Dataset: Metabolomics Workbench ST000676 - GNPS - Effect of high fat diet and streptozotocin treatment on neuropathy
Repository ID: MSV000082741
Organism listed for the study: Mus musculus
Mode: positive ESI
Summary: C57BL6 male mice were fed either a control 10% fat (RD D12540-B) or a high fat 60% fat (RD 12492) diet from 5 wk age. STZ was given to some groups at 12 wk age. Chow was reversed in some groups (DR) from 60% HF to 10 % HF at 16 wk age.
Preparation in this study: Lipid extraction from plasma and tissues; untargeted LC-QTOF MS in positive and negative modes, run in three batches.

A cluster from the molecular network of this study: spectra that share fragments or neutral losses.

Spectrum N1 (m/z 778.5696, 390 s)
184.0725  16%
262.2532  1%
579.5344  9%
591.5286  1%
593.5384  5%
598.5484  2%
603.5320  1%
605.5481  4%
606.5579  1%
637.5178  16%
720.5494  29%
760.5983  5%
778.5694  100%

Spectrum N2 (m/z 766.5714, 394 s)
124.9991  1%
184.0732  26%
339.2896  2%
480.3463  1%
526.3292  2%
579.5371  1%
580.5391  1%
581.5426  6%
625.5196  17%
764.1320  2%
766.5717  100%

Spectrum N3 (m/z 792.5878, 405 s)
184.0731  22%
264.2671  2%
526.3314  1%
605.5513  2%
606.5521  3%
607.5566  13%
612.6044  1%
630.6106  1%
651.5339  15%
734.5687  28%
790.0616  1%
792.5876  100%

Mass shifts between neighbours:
N3 - N2: 26.0164 (+C2H2)
N3 - N1: 14.0181 (+CH2)

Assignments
N2: ether phosphatidylcholine; PC O-36:5; C44H80NO7P; [M+H]+.
N3: Level 3: PC O-38:6 | C46H82NO7P | [M+H]+.
N1: Formula only (level 4): ion C45H81NO7P+; adduct uncertain.
